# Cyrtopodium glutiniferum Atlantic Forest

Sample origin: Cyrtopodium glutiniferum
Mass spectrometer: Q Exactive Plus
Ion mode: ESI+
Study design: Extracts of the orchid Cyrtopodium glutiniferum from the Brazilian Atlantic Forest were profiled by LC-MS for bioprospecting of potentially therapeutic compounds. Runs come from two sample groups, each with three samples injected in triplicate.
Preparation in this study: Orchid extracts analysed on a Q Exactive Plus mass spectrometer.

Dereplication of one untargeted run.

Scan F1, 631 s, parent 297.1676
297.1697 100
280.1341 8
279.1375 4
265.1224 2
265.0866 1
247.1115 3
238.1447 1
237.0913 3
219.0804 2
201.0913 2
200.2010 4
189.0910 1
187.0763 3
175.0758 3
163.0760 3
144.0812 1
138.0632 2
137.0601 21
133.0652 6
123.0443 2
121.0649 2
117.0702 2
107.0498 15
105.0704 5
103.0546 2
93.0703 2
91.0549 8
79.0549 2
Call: Ion C14H26NaO5+, likely [M+Na]+ of C14H26O5; structure open. This ion alone may not settle the call. (p = 0.91).
Fragment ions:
- m/z 297.1697 precursor
- m/z 163.0760 C10H11O2+
- m/z 137.0601 C8H9O2+
- m/z 133.0652 C9H9O+
- m/z 123.0443 C7H7O2+
- m/z 121.0649 C8H9O+
- m/z 117.0702 C9H9+
- m/z 107.0498 C7H7O+
- m/z 105.0704 C8H9+
- m/z 103.0546 C8H7+
- m/z 93.0703 C7H9+
- m/z 91.0549 C7H7+
- m/z 79.0549 C6H7+

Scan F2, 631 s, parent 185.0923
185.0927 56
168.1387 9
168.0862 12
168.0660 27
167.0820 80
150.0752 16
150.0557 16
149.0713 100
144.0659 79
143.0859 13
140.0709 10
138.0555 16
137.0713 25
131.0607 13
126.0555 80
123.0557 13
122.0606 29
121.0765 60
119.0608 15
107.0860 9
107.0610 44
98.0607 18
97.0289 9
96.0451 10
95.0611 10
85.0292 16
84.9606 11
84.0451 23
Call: Ion formula C8H13N2O3+; adduct and structure open. (p = 0.99).
Fragment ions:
- m/z 185.0927 precursor
- m/z 168.0660 C8H10NO3+ (NH3 lost)
- m/z 167.0820 C8H11N2O2+ (H2O lost)
- m/z 150.0557 C8H8NO2+ (H2O + NH3 lost)
- m/z 149.0713 C8H9N2O+ (2 H2O lost)
- m/z 144.0659 C6H10NO3+ (C2H3N lost)
- m/z 140.0709 C7H10NO2+ (CH3NO lost)
- m/z 138.0555 C7H8NO2+ (CH5NO lost)
- m/z 137.0713 C7H9N2O+ (CH4O2 lost)
- m/z 131.0607 C8H7N2+ (3 H2O lost)
- m/z 126.0555 C6H8NO2+ (C2H5NO lost)
- m/z 123.0557 C6H7N2O+ (C2H6O2 lost)
- m/z 122.0606 C7H8NO+ (CH5NO2 lost)
- m/z 121.0765 C7H9N2+ (CH2O2 + H2O lost)
- m/z 119.0608 C7H7N2+ (CH6O3 lost)
- m/z 107.0610 C6H7N2+ (C2H6O3 lost)
- m/z 98.0607 C5H8NO+ (C3H5NO2 lost)
- m/z 97.0289 C5H5O2+ (C3H8N2O lost)
- m/z 96.0451 C5H6NO+ (C3H7NO2 lost)
- m/z 95.0611 C5H7N2+ (C3H6O3 lost)
- m/z 85.0292 C4H5O2+
- m/z 84.0451 C4H6NO+

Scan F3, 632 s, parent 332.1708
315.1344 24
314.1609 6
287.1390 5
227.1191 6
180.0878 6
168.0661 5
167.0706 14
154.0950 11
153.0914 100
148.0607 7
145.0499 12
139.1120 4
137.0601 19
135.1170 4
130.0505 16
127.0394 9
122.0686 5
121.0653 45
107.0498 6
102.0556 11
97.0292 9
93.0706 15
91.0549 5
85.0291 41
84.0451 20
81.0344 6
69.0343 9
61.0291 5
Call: Ion formula C15H26NO7+; adduct and structure open. (p = 1.00).
Fragment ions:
- m/z 314.1609 C15H24NO6+ (H2O lost)
- m/z 180.0878 C6H14NO5+
- m/z 168.0661 C8H10NO3+
- m/z 167.0706 C9H11O3+
- m/z 153.0914 C9H13O2+
- m/z 145.0499 C6H9O4+
- m/z 139.1120 C9H15O+
- m/z 137.0601 C8H9O2+
- m/z 127.0394 C6H7O3+
- m/z 121.0653 C8H9O+
- m/z 107.0498 C7H7O+
- m/z 97.0292 C5H5O2+
- m/z 93.0706 C7H9+
- m/z 91.0549 C7H7+
- m/z 85.0291 C4H5O2+
- m/z 81.0344 C5H5O+
- m/z 69.0343 C4H5O+
- m/z 61.0291 C2H5O2+

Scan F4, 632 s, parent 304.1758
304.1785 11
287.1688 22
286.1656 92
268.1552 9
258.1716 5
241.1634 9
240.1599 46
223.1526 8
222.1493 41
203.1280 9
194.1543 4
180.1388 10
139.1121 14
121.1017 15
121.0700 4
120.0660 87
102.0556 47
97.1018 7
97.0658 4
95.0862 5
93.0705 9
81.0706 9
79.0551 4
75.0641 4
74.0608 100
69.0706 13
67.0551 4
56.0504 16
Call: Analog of 3-hydroxynonanoyl threonine (CCCCCCC(O)CC(=O)NC(C(=O)O)C(C)O); mass difference +27.9949, +CO. Formula C14H25NO6, [M+H]+. The formula is firmer than the structure.
Fragment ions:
- m/z 304.1785 precursor
- m/z 286.1656 C14H24NO5+ (H2O lost)
- m/z 268.1552 C14H22NO4+ (2 H2O lost)
- m/z 258.1716 C13H24NO4+ (CH2O2 lost)
- m/z 240.1599 C13H22NO3+ (CH2O2 + H2O lost)
- m/z 139.1121 C9H15O+
- m/z 121.1017 C9H13+
- m/z 120.0660 C4H10NO3+
- m/z 102.0556 C4H8NO2+
- m/z 97.1018 C7H13+
- m/z 97.0658 C6H9O+
- m/z 95.0862 C7H11+
- m/z 93.0705 C7H9+
- m/z 81.0706 C6H9+
- m/z 79.0551 C6H7+
- m/z 74.0608 C3H8NO+
- m/z 69.0706 C5H9+
- m/z 67.0551 C5H7+
- m/z 56.0504 C3H6N+

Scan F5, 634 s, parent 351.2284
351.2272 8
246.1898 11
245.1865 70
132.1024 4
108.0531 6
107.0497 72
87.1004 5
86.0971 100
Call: Ion C19H31N2O4+, likely [M+H]+ of C19H30N2O4; structure open. Class: Carboxylic acids and derivatives. (p = 0.99).
Fragment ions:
- m/z 351.2272 precursor
- m/z 245.1865 C12H25N2O3+
- m/z 107.0497 C7H7O+
- m/z 86.0971 C5H12N+

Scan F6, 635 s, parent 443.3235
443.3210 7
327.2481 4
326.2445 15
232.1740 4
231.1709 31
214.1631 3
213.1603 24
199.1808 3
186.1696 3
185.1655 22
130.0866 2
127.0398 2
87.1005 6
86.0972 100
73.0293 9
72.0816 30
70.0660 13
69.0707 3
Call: Ion C22H43N4O5+, likely [M+H]+ of C22H42N4O5; structure open. Class: Polypeptides. (p = 0.96).
Structure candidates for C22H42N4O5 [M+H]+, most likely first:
- CC(C)CC(NC(=O)C(NC(=O)C(CC(C)C)NC(=O)C(N)C(C)C)C(C)C)C(=O)O: 11%
- other: 89%
Fragment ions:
- m/z 443.3210 precursor
- m/z 231.1709 C11H23N2O3+
- m/z 213.1603 C11H21N2O2+
- m/z 185.1655 C10H21N2O+
- m/z 86.0972 C5H12N+
- m/z 73.0293 C3H5O2+
- m/z 72.0816 C4H10N+
- m/z 70.0660 C4H8N+

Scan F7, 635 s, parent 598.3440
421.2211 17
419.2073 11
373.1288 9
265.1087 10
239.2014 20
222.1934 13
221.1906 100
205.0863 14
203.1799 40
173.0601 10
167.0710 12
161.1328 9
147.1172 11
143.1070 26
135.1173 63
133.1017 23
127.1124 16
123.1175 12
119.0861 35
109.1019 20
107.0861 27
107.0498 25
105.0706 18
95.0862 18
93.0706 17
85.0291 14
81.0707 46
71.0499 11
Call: Ion C27H52NO13+, likely [M+NH4]+ of C27H48O13; structure open. (p = 0.99).
Fragment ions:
- m/z 265.1087 C14H17O5+
- m/z 239.2014 C15H27O2+
- m/z 221.1906 C15H25O+
- m/z 205.0863 C12H13O3+
- m/z 203.1799 C15H23+
- m/z 173.0601 C11H9O2+
- m/z 167.0710 C9H11O3+
- m/z 161.1328 C12H17+
- m/z 147.1172 C11H15+
- m/z 143.1070 C8H15O2+
- m/z 135.1173 C10H15+
- m/z 133.1017 C10H13+
- m/z 127.1124 C8H15O+
- m/z 123.1175 C9H15+
- m/z 119.0861 C9H11+
- m/z 109.1019 C8H13+
- m/z 107.0861 C8H11+
- m/z 107.0498 C7H7O+
- m/z 105.0706 C8H9+
- m/z 95.0862 C7H11+
- m/z 93.0706 C7H9+
- m/z 85.0291 C4H5O2+
- m/z 81.0707 C6H9+
- m/z 71.0499 C4H7O+

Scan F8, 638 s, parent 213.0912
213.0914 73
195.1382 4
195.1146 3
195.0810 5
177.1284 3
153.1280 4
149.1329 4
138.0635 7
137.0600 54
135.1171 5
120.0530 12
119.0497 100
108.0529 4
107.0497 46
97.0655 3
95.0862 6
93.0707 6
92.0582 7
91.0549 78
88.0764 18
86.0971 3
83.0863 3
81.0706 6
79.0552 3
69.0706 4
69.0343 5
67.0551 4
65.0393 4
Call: Ion formula C14H13O2+; adduct and structure open. (p = 1.00).
Fragment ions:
- m/z 213.0914 precursor
- m/z 195.0810 C14H11O+ (H2O lost)
- m/z 137.0600 C8H9O2+ (C6H4 lost)
- m/z 119.0497 C8H7O+ (C6H6O lost)
- m/z 107.0497 C7H7O+
- m/z 93.0707 C7H9+
- m/z 91.0549 C7H7+
- m/z 81.0706 C6H9+
- m/z 69.0343 C4H5O+

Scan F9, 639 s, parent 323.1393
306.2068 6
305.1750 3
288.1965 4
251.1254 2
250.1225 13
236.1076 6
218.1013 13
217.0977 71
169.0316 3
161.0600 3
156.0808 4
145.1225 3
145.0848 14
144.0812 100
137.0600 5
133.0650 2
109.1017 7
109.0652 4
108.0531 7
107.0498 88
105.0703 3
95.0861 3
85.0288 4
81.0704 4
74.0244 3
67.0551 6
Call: Ion C19H19N2O3+, likely [M+H]+ of C19H18N2O3; structure open. (p = 0.93).
Structure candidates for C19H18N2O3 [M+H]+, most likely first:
- O=C(O)C1Cc2c([nH]c3ccccc23)CN1Cc1ccc(O)cc1: 41%
- other: 59%
Fragment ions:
- m/z 236.1076 C16H14NO+ (C3H5NO2 lost)
- m/z 217.0977 C12H13N2O2+
- m/z 156.0808 C11H10N+
- m/z 144.0812 C10H10N+
- m/z 137.0600 C8H9O2+
- m/z 109.1017 C8H13+
- m/z 107.0498 C7H7O+
- m/z 85.0288 C4H5O2+
- m/z 67.0551 C5H7+

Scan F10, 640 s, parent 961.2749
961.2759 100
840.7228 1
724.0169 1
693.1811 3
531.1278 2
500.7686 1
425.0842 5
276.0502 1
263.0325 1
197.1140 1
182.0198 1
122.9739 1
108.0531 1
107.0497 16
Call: No confident match or formula.

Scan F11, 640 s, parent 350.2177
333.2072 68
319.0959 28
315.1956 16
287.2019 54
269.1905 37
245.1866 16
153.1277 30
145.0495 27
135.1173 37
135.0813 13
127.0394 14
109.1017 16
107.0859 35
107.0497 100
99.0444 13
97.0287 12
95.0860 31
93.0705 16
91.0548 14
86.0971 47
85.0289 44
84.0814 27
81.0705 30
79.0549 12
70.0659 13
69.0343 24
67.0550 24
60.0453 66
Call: Ion formula C16H32NO7+; adduct and structure open. (p = 1.00).
Fragment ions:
- m/z 153.1277 C10H17O+
- m/z 145.0495 C6H9O4+
- m/z 135.1173 C10H15+
- m/z 135.0813 C9H11O+
- m/z 127.0394 C6H7O3+
- m/z 109.1017 C8H13+
- m/z 107.0859 C8H11+
- m/z 107.0497 C7H7O+
- m/z 99.0444 C5H7O2+
- m/z 97.0287 C5H5O2+
- m/z 95.0860 C7H11+
- m/z 93.0705 C7H9+
- m/z 91.0548 C7H7+
- m/z 85.0289 C4H5O2+
- m/z 81.0705 C6H9+
- m/z 79.0549 C6H7+
- m/z 69.0343 C4H5O+
- m/z 67.0550 C5H7+

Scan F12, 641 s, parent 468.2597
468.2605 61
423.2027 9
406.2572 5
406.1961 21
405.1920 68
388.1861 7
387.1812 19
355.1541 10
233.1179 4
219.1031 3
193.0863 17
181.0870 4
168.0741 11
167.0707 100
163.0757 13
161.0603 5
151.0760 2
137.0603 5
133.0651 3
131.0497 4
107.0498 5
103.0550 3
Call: Ion C24H38NO8+, likely [M+NH4]+ of C24H34O8; structure open. (p = 0.94).
Structure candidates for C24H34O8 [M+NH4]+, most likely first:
- COCC(Cc1cc(OC)c(O)c(OC)c1)C(COC)Cc1cc(OC)c(O)c(OC)c1 (in silico): 15%
- other: 85%
Fragment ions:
- m/z 468.2605 precursor
- m/z 423.2027 C22H31O8+ (C2H7N lost)
- m/z 405.1920 C22H29O7+ (C2H9NO lost)
- m/z 387.1812 C22H27O6+ (C2H11NO2 lost)
- m/z 233.1179 C14H17O3+
- m/z 193.0863 C11H13O3+
- m/z 167.0707 C9H11O3+
- m/z 163.0757 C10H11O2+
- m/z 161.0603 C10H9O2+
- m/z 137.0603 C8H9O2+
- m/z 131.0497 C9H7O+
- m/z 107.0498 C7H7O+

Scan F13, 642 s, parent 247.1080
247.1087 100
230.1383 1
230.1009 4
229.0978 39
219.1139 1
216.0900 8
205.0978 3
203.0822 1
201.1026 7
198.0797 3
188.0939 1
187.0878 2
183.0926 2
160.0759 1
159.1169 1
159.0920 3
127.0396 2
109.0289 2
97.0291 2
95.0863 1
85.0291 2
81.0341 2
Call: Ion C13H15N2O3+, likely [M+H]+ of C13H14N2O3; structure open. (p = 0.95).
Fragment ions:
- m/z 247.1087 precursor
- m/z 229.0978 C13H13N2O2+ (H2O lost)
- m/z 216.0900 C12H12N2O2+•
- m/z 205.0978 C11H13N2O2+ (C2H2O lost)
- m/z 201.1026 C12H13N2O+ (CH2O2 lost)
- m/z 187.0878 C11H11N2O+ (C2H4O2 lost)
- m/z 183.0926 C12H11N2+ (CH2O2 + H2O lost)
- m/z 159.0920 C10H11N2+ (C3H4O3 lost)
- m/z 127.0396 C6H7O3+
- m/z 109.0289 C6H5O2+
- m/z 97.0291 C5H5O2+
- m/z 85.0291 C4H5O2+
- m/z 81.0341 C5H5O+

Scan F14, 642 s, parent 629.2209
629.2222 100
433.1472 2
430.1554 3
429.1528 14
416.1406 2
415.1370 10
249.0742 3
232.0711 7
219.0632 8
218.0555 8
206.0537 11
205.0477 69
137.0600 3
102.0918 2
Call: Ion C30H38NaO13+, likely [M+Na]+ of C30H38O13; structure open. (p = 0.99).
Structure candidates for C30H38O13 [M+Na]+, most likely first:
- COc1cc(C(O)C(CO)Oc2c(OC)cc(C(O)C(CO)Oc3c(OC)cc(CO)cc3OC)cc2OC)ccc1O (in silico): 19%
- other: 81%
Fragment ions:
- m/z 629.2222 precursor
- m/z 219.0632 C10H12NaO4+
- m/z 218.0555 C10H11NaO4+•
- m/z 205.0477 C9H10NaO4+
- m/z 137.0600 C8H9O2+

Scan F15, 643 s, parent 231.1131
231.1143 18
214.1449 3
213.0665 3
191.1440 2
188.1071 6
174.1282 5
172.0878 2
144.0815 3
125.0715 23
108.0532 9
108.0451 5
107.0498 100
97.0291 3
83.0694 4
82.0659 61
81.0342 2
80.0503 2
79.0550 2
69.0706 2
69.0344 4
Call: Ion C13H15N2O2+, likely [M+H]+ of C13H14N2O2; structure open. (p = 0.99).
Structure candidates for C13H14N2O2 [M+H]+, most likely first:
- N-[(4-hydroxyphenyl)methyl]-1-methylpyrrole-2-carboxamide, Cn1cccc1C(=O)NCc1ccc(O)cc1: 18%
- other: 82%
Fragment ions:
- m/z 231.1143 precursor
- m/z 188.1071 C12H14NO+ (HNCO lost)
- m/z 125.0715 C6H9N2O+
- m/z 108.0451 C6H6NO+
- m/z 107.0498 C7H7O+
- m/z 82.0659 C5H8N+

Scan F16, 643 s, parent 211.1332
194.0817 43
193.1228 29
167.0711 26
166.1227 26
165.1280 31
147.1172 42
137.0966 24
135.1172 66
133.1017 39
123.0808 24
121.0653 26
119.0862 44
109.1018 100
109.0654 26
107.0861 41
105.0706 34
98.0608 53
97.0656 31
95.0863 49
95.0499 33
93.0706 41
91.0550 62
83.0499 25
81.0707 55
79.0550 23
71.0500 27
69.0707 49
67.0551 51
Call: Ion formula C12H19O3+; adduct and structure open. (p = 1.00).
Fragment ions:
- m/z 193.1228 C12H17O2+ (H2O lost)
- m/z 167.0711 C9H11O3+ (C3H8 lost)
- m/z 165.1280 C11H17O+ (CH2O2 lost)
- m/z 147.1172 C11H15+ (CH2O2 + H2O lost)
- m/z 137.0966 C9H13O+ (C3H6O2 lost)
- m/z 135.1172 C10H15+ (C2H4O3 lost)
- m/z 133.1017 C10H13+ (C2H6O3 lost)
- m/z 123.0808 C8H11O+ (C4H8O2 lost)
- m/z 121.0653 C8H9O+ (C4H10O2 lost)
- m/z 119.0862 C9H11+ (C3H8O3 lost)
- m/z 109.1018 C8H13+
- m/z 109.0654 C7H9O+
- m/z 107.0861 C8H11+
- m/z 105.0706 C8H9+
- m/z 97.0656 C6H9O+
- m/z 95.0863 C7H11+
- m/z 95.0499 C6H7O+
- m/z 93.0706 C7H9+
- m/z 91.0550 C7H7+
- m/z 83.0499 C5H7O+
- m/z 81.0707 C6H9+
- m/z 79.0550 C6H7+
- m/z 71.0500 C4H7O+
- m/z 69.0707 C5H9+
- m/z 67.0551 C5H7+

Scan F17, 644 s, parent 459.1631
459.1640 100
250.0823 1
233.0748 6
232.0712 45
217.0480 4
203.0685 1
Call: Ion C22H28NaO9+, likely [M+Na]+ of C22H28O9; structure open. (p = 0.97).
Structure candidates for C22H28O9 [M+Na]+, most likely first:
- COc1cc(C(O)C(CO)Oc2c(OC)cc(C=CCO)cc2OC)cc(OC)c1O: 49%
- other: 51%
Fragment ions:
- m/z 459.1640 precursor
- m/z 232.0712 C11H13NaO4+•
- m/z 217.0480 C10H10NaO4+

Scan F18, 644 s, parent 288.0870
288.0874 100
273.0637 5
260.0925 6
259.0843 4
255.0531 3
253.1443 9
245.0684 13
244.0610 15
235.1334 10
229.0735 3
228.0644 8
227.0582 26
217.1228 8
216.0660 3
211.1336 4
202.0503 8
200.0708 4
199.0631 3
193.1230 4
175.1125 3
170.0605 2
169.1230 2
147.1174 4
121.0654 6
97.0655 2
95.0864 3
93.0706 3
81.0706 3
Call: Ion C15H14NO5+, likely [M+H]+ of C15H13NO5; structure open. (p = 0.98).
Fragment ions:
- m/z 288.0874 precursor
- m/z 273.0637 C14H11NO5+•
- m/z 260.0925 C14H14NO4+ (CO lost)
- m/z 259.0843 C14H13NO4+•
- m/z 255.0531 C14H9NO4+•
- m/z 244.0610 C13H10NO4+ (C2H4O lost)
- m/z 227.0582 C13H9NO3+•
- m/z 216.0660 C12H10NO3+ (C3H4O2 lost)
- m/z 202.0503 C11H8NO3+ (C4H6O2 lost)
- m/z 200.0708 C12H10NO2+ (C3H4O3 lost)
- m/z 199.0631 C12H9NO2+•
- m/z 170.0605 C11H8NO+
- m/z 121.0654 C8H9O+
- m/z 97.0655 C6H9O+
- m/z 93.0706 C7H9+
- m/z 81.0706 C6H9+

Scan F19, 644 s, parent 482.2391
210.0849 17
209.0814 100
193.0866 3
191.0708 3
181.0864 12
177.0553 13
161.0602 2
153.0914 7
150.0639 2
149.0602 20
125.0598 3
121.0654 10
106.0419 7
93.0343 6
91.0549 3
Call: Ion C24H36NO9+, likely [M+NH4]+ of C24H32O9; structure open. (p = 0.97).
Fragment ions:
- m/z 209.0814 C11H13O4+
- m/z 181.0864 C10H13O3+
- m/z 177.0553 C10H9O3+
- m/z 153.0914 C9H13O2+
- m/z 149.0602 C9H9O2+
- m/z 121.0654 C8H9O+
- m/z 93.0343 C6H5O+

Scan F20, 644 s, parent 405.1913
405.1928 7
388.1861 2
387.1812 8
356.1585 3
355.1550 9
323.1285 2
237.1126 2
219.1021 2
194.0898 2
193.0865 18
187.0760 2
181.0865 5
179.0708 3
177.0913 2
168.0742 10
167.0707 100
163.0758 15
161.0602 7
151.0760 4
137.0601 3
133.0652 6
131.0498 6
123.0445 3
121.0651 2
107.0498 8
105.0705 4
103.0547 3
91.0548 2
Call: Ion formula C22H29O7+; adduct and structure open. (p = 1.00).
Fragment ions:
- m/z 405.1928 precursor
- m/z 387.1812 C22H27O6+ (H2O lost)
- m/z 355.1550 C21H23O5+ (CH6O2 lost)
- m/z 193.0865 C11H13O3+
- m/z 181.0865 C10H13O3+
- m/z 167.0707 C9H11O3+
- m/z 163.0758 C10H11O2+
- m/z 161.0602 C10H9O2+
- m/z 133.0652 C9H9O+
- m/z 131.0498 C9H7O+
- m/z 107.0498 C7H7O+

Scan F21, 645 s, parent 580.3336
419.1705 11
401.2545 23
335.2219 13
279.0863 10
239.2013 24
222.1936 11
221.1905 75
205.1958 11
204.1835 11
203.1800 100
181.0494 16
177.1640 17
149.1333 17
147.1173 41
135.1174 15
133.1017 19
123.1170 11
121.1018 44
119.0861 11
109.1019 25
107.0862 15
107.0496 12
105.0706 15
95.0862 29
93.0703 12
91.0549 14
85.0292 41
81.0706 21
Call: Ion C27H50NO12+, likely [M+NH4]+ of C27H46O12; structure open. (p = 0.98).
Fragment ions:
- m/z 401.2545 C21H37O7+
- m/z 239.2013 C15H27O2+
- m/z 221.1905 C15H25O+
- m/z 205.1958 C15H25+
- m/z 203.1800 C15H23+
- m/z 177.1640 C13H21+
- m/z 149.1333 C11H17+
- m/z 147.1173 C11H15+
- m/z 135.1174 C10H15+
- m/z 133.1017 C10H13+
- m/z 123.1170 C9H15+
- m/z 121.1018 C9H13+
- m/z 119.0861 C9H11+
- m/z 109.1019 C8H13+
- m/z 107.0862 C8H11+
- m/z 107.0496 C7H7O+
- m/z 105.0706 C8H9+
- m/z 95.0862 C7H11+
- m/z 93.0703 C7H9+
- m/z 91.0549 C7H7+
- m/z 85.0292 C4H5O2+
- m/z 81.0706 C6H9+

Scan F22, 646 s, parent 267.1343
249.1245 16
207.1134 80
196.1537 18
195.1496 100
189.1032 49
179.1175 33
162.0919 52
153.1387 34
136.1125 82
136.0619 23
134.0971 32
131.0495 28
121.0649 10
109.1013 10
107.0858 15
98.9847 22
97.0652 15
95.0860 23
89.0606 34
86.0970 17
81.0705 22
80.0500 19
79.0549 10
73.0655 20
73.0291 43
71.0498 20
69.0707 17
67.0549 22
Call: Ion C13H19N2O4+; neutral C13H18N2O4, RDBE 6; structure open.
Fragment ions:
- m/z 249.1245 C13H17N2O3+ (H2O lost)
- m/z 207.1134 C11H15N2O2+ (C2H4O2 lost)
- m/z 195.1496 C11H19N2O+ (C2O3 lost)
- m/z 189.1032 C11H13N2O+ (C2H6O3 lost)
- m/z 162.0919 C10H12NO+
- m/z 153.1387 C9H17N2+
- m/z 136.1125 C9H14N+
- m/z 136.0619 C4H10NO4+
- m/z 134.0971 C9H12N+
- m/z 131.0495 C9H7O+
- m/z 121.0649 C8H9O+
- m/z 109.1013 C8H13+
- m/z 107.0858 C8H11+
- m/z 97.0652 C6H9O+
- m/z 95.0860 C7H11+
- m/z 89.0606 C4H9O2+
- m/z 86.0970 C5H12N+
- m/z 81.0705 C6H9+
- m/z 80.0500 C5H6N+
- m/z 79.0549 C6H7+
- m/z 73.0655 C4H9O+
- m/z 73.0291 C3H5O2+
- m/z 71.0498 C4H7O+
- m/z 69.0707 C5H9+
- m/z 67.0549 C5H7+
